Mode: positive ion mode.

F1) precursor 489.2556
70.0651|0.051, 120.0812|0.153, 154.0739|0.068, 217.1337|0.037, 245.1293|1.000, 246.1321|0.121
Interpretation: The ion is C28H33N4O4+. Class: Carboxylic acids and derivatives. Confidence 1.00. Retention time: 3.0 min.
Annotated peaks: 70.0651 C4H8N+; 120.0812 C8H10N+; 245.1293 C14H17N2O2+

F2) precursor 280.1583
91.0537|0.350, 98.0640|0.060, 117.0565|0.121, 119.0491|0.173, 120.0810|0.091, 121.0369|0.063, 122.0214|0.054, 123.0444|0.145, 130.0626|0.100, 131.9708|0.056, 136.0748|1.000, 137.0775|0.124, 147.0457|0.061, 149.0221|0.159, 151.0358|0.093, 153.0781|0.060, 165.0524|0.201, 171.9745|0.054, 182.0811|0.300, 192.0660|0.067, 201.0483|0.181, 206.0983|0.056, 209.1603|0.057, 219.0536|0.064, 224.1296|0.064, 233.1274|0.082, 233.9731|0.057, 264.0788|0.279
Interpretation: The ion is C15H22NO4+. Class: Carboxylic acids and derivatives. Confidence 0.96. Retention time: 3.5 min.
Annotated peaks: 91.0537 C7H7+; 117.0565 C8H7N+•; 119.0491 C8H7O+; 120.0810 C8H10N+; 123.0444 C7H7O2+; 136.0748 C8H10NO+; 149.0221 C8H5O3+; 182.0811 C9H12NO3+; 192.0660 C10H10NO3+

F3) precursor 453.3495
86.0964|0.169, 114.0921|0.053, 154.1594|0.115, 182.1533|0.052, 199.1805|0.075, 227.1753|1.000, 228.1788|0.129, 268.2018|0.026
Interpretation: The ion is C24H45N4O4+. Class: Carboxylic acids and derivatives. Confidence 1.00. Retention time: 3.8 min.
Annotated peaks: 86.0964 C5H12N+; 114.0921 C6H12NO+; 154.1594 C10H20N+; 182.1533 C11H20NO+; 199.1805 C11H23N2O+; 227.1753 C12H23N2O2+

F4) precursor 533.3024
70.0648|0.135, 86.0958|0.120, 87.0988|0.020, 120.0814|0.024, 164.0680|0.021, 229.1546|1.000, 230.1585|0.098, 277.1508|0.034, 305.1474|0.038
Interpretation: C27H41N4O7+; most likely C27H40N4O7 as [M+H]+. No structure assigned. Class: Carboxylic acids and derivatives. Confidence 0.94. Retention time: 3.9 min.
Annotated peaks: 70.0648 C4H8N+; 86.0958 C5H12N+; 229.1546 C11H21N2O3+

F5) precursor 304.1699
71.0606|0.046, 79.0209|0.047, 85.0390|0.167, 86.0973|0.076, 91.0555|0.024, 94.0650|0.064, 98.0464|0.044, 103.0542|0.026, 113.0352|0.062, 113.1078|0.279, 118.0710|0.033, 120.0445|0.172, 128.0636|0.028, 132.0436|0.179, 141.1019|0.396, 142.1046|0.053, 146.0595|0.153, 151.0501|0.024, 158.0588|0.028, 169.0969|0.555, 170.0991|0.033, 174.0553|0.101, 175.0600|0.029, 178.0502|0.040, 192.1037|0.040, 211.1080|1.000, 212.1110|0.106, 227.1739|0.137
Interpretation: C16H22N3O3+; most likely C16H21N3O3 as [M+H]+. No structure assigned. Class: Carboxylic acids and derivatives. Confidence 0.93. Retention time: 3.9 min.
Annotated peaks: 71.0606 C3H7N2+; 85.0390 C3H5N2O+; 86.0973 C5H12N+; 94.0650 C6H8N+; 113.0352 C4H5N2O2+; 113.1078 C6H13N2+; 120.0445 C7H6NO+; 132.0436 C8H6NO+; 141.1019 C7H13N2O+; 146.0595 C9H8NO+; 169.0969 C8H13N2O2+; 174.0553 C10H8NO2+; 178.0502 C9H8NO3+; 211.1080 C10H15N2O3+
Possible structures for C16H21N3O3 [M+H]+ (probability): CC(C)CC1NC(=O)C(CC(=O)Nc2ccccc2)NC1=O (in silico), p=16%; something else, p=84%

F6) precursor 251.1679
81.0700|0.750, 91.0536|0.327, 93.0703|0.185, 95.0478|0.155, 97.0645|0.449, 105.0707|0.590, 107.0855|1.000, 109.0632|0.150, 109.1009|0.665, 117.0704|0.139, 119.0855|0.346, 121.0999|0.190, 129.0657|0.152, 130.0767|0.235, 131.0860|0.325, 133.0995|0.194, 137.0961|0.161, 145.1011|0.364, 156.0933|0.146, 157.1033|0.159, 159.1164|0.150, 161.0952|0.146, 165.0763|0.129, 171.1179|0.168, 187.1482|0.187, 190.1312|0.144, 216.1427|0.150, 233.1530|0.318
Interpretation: The ion is C15H23O3+. Confidence 1.00. Retention time: 4.0 min.
Annotated peaks: 81.0700 C6H9+; 91.0536 C7H7+; 93.0703 C7H9+; 95.0478 C6H7O+; 97.0645 C6H9O+; 105.0707 C8H9+; 107.0855 C8H11+; 109.1009 C8H13+; 117.0704 C9H9+; 119.0855 C9H11+; 121.0999 C9H13+; 130.0767 C10H10+•; 131.0860 C10H11+; 137.0961 C9H13O+; 145.1011 C11H13+; 156.0933 C12H12+•; 159.1164 C12H15+; 161.0952 C11H13O+; 187.1482 C14H19+; 233.1530 C15H21O2+

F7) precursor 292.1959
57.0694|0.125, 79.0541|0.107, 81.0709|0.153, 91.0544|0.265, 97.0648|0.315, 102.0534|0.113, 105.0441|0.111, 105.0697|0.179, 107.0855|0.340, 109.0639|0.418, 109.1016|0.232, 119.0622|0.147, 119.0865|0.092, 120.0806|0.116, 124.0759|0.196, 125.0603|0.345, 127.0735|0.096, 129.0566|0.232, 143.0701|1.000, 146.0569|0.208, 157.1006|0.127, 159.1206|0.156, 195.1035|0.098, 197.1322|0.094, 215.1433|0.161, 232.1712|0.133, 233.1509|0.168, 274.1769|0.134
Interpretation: The ion is C17H26NO3+. Confidence 0.99. Retention time: 4.2 min.
Annotated peaks: 57.0694 C4H9+; 79.0541 C6H7+; 91.0544 C7H7+; 97.0648 C6H9O+; 105.0697 C8H9+; 107.0855 C8H11+; 109.0639 C7H9O+; 109.1016 C8H13+; 120.0806 C8H10N+; 124.0759 C7H10NO+; 125.0603 C7H9O2+; 129.0566 C9H7N+•; 143.0701 C7H11O3+; 157.1006 C12H13+; 197.1322 C15H17+; 215.1433 C15H19O+

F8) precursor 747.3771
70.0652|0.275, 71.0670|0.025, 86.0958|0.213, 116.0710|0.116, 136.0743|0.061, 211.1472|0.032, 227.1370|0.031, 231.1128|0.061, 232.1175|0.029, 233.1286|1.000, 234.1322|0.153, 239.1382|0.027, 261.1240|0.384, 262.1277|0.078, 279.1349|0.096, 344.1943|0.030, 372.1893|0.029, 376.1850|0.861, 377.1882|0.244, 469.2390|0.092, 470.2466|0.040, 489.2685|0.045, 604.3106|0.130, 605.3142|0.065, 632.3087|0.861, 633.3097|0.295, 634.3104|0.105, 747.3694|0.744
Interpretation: C39H51N6O9+; most likely C39H50N6O9 as [M+H]+. No structure assigned. Class: Polypeptides. Confidence 0.97. Retention time: 4.2 min.
Annotated peaks: 70.0652 C4H8N+; 86.0958 C5H12N+; 116.0710 C5H10NO2+; 231.1128 C13H15N2O2+; 233.1286 C13H17N2O2+; 261.1240 C14H17N2O3+; 376.1850 C19H26N3O5+; 470.2466 C22H36N3O8+; 604.3106 C33H42N5O6+; 632.3087 C34H42N5O7+; 747.3694 precursor
Possible structures for C39H50N6O9 [M+H]+ (probability): CC(C)CC(NC(=O)C(Cc1ccccc1)NC(=O)C1CCC(=O)N1)C(=O)N1CCCC1C(=O)NC(Cc1ccc(O)cc1)C(=O)N1CCCC1C(=O)O (in silico), p=16%; something else, p=84%

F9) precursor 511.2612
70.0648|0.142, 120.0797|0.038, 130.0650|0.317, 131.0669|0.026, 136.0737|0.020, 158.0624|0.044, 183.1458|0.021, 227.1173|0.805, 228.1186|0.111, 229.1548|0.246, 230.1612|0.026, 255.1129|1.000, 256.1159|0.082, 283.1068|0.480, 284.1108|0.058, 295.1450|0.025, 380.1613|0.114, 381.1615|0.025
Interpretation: C27H35N4O6+; most likely C27H34N4O6 as [M+H]+. No structure assigned. Confidence 0.96. Retention time: 4.4 min.
Annotated peaks: 70.0648 C4H8N+; 130.0650 C9H8N+; 227.1173 C14H15N2O+; 229.1548 C11H21N2O3+; 255.1129 C15H15N2O2+; 283.1068 C16H15N2O3+

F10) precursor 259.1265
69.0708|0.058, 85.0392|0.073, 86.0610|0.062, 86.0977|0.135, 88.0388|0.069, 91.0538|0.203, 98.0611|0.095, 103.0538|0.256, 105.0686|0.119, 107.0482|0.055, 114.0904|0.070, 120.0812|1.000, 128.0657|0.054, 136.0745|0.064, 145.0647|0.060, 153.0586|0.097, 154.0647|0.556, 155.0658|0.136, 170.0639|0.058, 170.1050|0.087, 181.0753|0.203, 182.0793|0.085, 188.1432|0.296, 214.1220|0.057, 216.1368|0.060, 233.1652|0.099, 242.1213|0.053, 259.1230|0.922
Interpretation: C18H15N2+; most likely C18H14N2 as [M+H]+. No structure assigned. Confidence 0.94. Retention time: 4.4 min.
Annotated peaks: 91.0538 C7H7+; 103.0538 C8H7+; 105.0686 C8H9+; 120.0812 C8H10N+; 154.0647 C11H8N+; 181.0753 C12H9N2+; 259.1230 precursor
Possible structures for C18H14N2 [M+H]+ (probability): 1-benzyl-9H-pyrido[3,4-b]indole, c1ccc(Cc2nccc3c2[nH]c2ccccc23)cc1, p=14%; Marinoquinoline C, c1ccc(Cc2nc3ccccc3c3cc[nH]c23)cc1, p=9%; something else, p=77%

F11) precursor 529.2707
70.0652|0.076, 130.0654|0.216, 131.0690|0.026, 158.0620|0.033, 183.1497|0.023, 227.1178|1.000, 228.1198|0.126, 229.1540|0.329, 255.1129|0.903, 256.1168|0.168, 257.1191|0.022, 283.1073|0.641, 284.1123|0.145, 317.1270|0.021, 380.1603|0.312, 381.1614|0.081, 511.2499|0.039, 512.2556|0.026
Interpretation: The ion is C27H37N4O7+. This ion alone may not settle the call. Confidence 0.91. Retention time: 4.4 min.
Annotated peaks: 70.0652 C4H8N+; 130.0654 C9H8N+; 227.1178 C14H15N2O+; 229.1540 C11H21N2O3+; 255.1129 C15H15N2O2+; 283.1073 C16H15N2O3+; 380.1603 C21H22N3O4+

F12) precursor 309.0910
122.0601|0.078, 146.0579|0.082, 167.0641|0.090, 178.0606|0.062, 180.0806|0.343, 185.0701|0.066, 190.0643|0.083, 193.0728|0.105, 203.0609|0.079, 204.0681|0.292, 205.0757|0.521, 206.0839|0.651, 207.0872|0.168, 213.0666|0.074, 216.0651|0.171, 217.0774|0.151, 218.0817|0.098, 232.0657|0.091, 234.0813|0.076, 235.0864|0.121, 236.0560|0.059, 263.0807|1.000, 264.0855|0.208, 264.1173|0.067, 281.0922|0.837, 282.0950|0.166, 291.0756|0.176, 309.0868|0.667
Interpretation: C17H13N2O4+; most likely C17H12N2O4 as [M+H]+. No structure assigned. Confidence 0.95. Retention time: 4.6 min.
Annotated peaks: 122.0601 C7H8NO+; 180.0806 C13H10N+; 185.0701 C11H9N2O+; 190.0643 C14H8N+; 204.0681 C14H8N2+•; 205.0757 C14H9N2+; 206.0839 C14H10N2+•; 213.0666 C12H9N2O2+; 216.0651 C12H10NO3+; 235.0864 C15H11N2O+; 263.0807 C16H11N2O2+; 281.0922 C16H13N2O3+; 291.0756 C17H11N2O3+; 309.0868 precursor
Possible structures for C17H12N2O4 [M+H]+ (probability): Flazin, O=C(O)c1cc2c([nH]c3ccccc32)c(-c2ccc(CO)o2)n1, p=52%; O=C1c2ncccc2-c2[nH]c(=O)c3cc(CO)c(CO)cc3c21, p=3%; something else, p=45%

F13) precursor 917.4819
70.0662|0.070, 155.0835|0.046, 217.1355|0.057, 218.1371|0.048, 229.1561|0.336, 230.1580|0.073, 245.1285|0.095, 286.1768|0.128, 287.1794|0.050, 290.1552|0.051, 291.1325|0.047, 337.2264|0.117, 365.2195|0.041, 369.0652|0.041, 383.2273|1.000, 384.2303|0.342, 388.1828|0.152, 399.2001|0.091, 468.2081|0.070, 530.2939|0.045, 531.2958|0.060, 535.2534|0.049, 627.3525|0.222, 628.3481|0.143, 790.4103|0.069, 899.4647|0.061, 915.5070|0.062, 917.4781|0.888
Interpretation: No confident match or formula. Retention time: 4.8 min.

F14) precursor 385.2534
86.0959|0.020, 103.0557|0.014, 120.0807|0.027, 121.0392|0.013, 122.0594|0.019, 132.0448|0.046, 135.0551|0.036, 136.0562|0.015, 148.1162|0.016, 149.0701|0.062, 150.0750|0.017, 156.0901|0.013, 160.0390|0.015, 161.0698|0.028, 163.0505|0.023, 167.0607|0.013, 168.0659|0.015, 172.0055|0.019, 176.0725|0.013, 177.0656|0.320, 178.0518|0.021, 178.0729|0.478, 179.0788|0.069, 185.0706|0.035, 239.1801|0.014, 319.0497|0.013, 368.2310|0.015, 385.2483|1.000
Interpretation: C23H33N2O3+; most likely C23H32N2O3 as [M+H]+. No structure assigned. Class: Isoindoles and derivatives. Confidence 0.92. Retention time: 4.9 min.
Annotated peaks: 86.0959 C5H12N+; 120.0807 C8H10N+; 122.0594 C7H8NO+; 132.0448 C8H6NO+; 135.0551 C7H7N2O+; 149.0701 C8H9N2O+; 161.0698 C9H9N2O+; 163.0505 C8H7N2O2+; 177.0656 C9H9N2O2+; 178.0729 C9H10N2O2+•; 185.0706 C11H9N2O+; 385.2483 precursor
Possible structures for C23H32N2O3 [M+H]+ (probability): CC1CCC2C(C)(C)C(O)CCC2(C)C12Cc1c(O)cc3c(c1O2)CNC3=N, p=20%; CC1CCC2C(C)(C)C(O)CCC2(C)C12Cc1c(O)cc3c(c1O2)C(N)=NC3, p=18%; something else, p=62%

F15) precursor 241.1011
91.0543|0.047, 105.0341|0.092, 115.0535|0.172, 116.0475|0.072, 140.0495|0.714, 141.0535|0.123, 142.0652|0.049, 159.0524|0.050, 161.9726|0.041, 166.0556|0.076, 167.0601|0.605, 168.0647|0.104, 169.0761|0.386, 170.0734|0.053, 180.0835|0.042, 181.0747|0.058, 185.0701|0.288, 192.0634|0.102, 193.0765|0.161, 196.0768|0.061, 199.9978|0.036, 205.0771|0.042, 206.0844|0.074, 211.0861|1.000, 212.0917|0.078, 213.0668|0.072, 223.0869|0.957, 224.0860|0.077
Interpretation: The ion is C14H13N2O2+. May be an in-source fragment. Confidence 1.00. Retention time: 4.9 min.
Annotated peaks: 91.0543 C7H7+; 105.0341 C7H5O+; 115.0535 C9H7+; 140.0495 C10H6N+; 142.0652 C10H8N+; 167.0601 C11H7N2+; 169.0761 C11H9N2+; 181.0747 C12H9N2+; 185.0701 C11H9N2O+; 193.0765 C13H9N2+; 211.0861 C13H11N2O+; 213.0668 C12H9N2O2+; 223.0869 C14H11N2O+

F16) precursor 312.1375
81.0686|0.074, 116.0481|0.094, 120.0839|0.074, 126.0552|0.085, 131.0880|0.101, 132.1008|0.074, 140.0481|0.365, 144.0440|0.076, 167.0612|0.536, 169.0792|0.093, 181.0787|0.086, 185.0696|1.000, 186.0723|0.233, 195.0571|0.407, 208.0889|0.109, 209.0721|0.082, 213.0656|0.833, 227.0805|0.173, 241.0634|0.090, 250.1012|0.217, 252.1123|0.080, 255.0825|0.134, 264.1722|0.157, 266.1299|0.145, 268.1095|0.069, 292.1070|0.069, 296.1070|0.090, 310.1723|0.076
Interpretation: C17H18N3O3+; most likely C17H17N3O3 as [M+H]+. No structure assigned. Confidence 0.96. Retention time: 5.1 min.
Annotated peaks: 116.0481 C8H6N+; 126.0552 C6H8NO2+; 140.0481 C10H6N+; 144.0440 C9H6NO+; 167.0612 C11H7N2+; 185.0696 C11H9N2O+; 208.0889 C15H12O+•; 213.0656 C12H9N2O2+; 227.0805 C13H11N2O2+; 252.1123 C15H14N3O+; 266.1299 C16H16N3O+

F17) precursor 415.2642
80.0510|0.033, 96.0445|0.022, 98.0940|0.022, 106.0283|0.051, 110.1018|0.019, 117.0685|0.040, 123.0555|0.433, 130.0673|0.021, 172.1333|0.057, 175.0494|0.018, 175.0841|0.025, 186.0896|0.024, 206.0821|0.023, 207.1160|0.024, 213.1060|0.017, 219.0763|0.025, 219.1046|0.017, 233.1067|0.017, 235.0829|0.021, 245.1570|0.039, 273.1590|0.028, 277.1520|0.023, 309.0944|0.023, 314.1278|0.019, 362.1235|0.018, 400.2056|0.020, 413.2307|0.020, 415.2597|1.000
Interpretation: No confident match or formula. Retention time: 5.2 min.

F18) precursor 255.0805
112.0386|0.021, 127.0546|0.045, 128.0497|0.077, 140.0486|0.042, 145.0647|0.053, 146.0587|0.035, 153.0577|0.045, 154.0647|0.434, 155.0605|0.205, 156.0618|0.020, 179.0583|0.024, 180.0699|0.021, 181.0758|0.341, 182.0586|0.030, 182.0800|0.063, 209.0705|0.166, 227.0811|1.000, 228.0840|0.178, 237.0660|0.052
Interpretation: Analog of 11-Hydroxycanthin-6-one (O=c1cccc2c1c1cc[nH]c3ccc(=O)n2c31); mass difference +18.0106, +H2O. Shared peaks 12, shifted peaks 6. That gives C14H11N2O3+. Most simply water added: a hydrated form, or a less dehydrated ion of the same compound, position undetermined. The scaffold is a hypothesis. Retention time: 5.3 min.
Annotated peaks: 127.0546 C10H7+; 128.0497 C9H6N+; 140.0486 C10H6N+; 145.0647 C10H9O+; 154.0647 C11H8N+; 155.0605 C10H7N2+; 181.0758 C12H9N2+; 182.0586 C12H8NO+; 209.0705 C13H9N2O+; 227.0811 C13H11N2O2+; 237.0660 C14H9N2O2+

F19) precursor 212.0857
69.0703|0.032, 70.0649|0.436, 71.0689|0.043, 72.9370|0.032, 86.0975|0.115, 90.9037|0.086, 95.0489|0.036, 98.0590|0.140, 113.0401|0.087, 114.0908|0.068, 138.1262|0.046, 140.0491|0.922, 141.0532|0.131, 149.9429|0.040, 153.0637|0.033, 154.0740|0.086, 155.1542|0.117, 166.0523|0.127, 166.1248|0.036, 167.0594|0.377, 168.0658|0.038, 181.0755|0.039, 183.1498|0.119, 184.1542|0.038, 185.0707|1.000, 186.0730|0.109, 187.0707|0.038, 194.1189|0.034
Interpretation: C12H10N3O+; most likely C12H9N3O as [M+H]+. No structure assigned. Confidence 0.94. Retention time: 5.5 min.
Annotated peaks: 140.0491 C10H6N+; 166.0523 C11H6N2+•; 167.0594 C11H7N2+; 185.0707 C11H9N2O+
Possible structures for C12H9N3O [M+H]+ (probability): 9H-Pyrido[3,4-b]indole-1-carboxamide, NC(=O)c1nccc2c1[nH]c1ccccc12, p=32%; 9H-pyrido[3,4-b]indole-3-carboxamide, NC(=O)c1cc2c(cn1)[nH]c1ccccc12, p=11%; 1H-indeno[1,2-b]pyrazine-2-carboxamide, NC(=O)c1cnc2c3ccccc3cc-2[nH]1, p=5%; something else, p=52%

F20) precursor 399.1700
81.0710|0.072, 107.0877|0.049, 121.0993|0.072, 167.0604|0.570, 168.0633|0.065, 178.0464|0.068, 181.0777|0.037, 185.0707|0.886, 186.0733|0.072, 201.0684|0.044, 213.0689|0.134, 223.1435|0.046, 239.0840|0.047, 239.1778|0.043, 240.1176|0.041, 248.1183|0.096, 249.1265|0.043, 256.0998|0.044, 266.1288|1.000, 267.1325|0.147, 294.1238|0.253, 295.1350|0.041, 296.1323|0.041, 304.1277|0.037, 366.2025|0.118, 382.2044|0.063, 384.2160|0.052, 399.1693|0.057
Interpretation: C20H23N4O5+; most likely C20H22N4O5 as [M+H]+. No structure assigned. Confidence 0.92. Retention time: 5.5 min.
Annotated peaks: 167.0604 C11H7N2+; 178.0464 C4H8N3O5+; 185.0707 C11H9N2O+; 201.0684 C16H9+; 213.0689 C17H9+; 223.1435 C12H19N2O2+; 239.1778 C18H23+; 248.1183 C16H14N3+; 249.1265 C18H17O+; 266.1288 C16H16N3O+; 294.1238 C17H16N3O2+; 399.1693 precursor
Possible structures for C20H22N4O5 [M+H]+ (probability): CC(C)C(NC(=O)c1cc2c(cn1)[nH]c1ccccc12)C(=O)NC(CO)C(=O)O (in silico), p=20%; something else, p=80%

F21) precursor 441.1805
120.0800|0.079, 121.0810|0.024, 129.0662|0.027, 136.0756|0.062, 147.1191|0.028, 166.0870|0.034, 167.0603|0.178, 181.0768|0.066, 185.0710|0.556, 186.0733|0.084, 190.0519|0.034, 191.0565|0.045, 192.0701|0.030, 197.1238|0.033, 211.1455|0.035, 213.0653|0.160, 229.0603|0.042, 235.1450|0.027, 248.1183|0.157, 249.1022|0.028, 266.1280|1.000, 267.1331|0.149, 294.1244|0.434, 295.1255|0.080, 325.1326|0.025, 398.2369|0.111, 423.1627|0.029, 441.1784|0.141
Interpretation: C22H25N4O6+; most likely C22H24N4O6 as [M+H]+. No structure assigned. Confidence 0.91. Retention time: 5.6 min.
Annotated peaks: 120.0800 C8H10N+; 136.0756 C8H10NO+; 167.0603 C11H7N2+; 181.0768 C12H9N2+; 185.0710 C11H9N2O+; 191.0565 C8H7N4O2+; 213.0653 C12H9N2O2+; 229.0603 C12H9N2O3+; 248.1183 C16H14N3+; 266.1280 C16H16N3O+; 441.1784 precursor
Possible structures for C22H24N4O6 [M+H]+ (probability): CC(C)C(NC(=O)c1cc2c(cn1)[nH]c1ccccc12)C(=O)NC(CCC(=O)O)C(=O)O (in silico), p=22%; something else, p=78%

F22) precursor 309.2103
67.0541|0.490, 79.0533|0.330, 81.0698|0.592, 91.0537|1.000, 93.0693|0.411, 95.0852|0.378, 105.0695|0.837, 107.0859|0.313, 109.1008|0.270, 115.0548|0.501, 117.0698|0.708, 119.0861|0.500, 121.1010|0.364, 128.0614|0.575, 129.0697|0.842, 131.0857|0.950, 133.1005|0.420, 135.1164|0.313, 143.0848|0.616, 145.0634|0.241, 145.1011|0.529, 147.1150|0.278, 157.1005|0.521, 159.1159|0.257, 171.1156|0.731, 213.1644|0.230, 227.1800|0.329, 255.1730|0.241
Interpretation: Ion formula probably C18H29O4+. Confidence 0.63. Retention time: 5.9 min.
Annotated peaks: 67.0541 C5H7+; 79.0533 C6H7+; 81.0698 C6H9+; 91.0537 C7H7+; 93.0693 C7H9+; 95.0852 C7H11+; 105.0695 C8H9+; 107.0859 C8H11+; 109.1008 C8H13+; 115.0548 C9H7+; 117.0698 C9H9+; 119.0861 C9H11+; 121.1010 C9H13+; 128.0614 C10H8+•; 129.0697 C10H9+; 131.0857 C10H11+; 133.1005 C10H13+; 135.1164 C10H15+; 143.0848 C11H11+; 145.0634 C10H9O+; 145.1011 C11H13+; 157.1005 C12H13+; 159.1159 C12H15+; 213.1644 C16H21+; 227.1800 C17H23+; 255.1730 C18H23O+

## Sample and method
MS platform: Xevo G2 Q-Tof
Run type: medium control
Dataset: Stachybotrys at
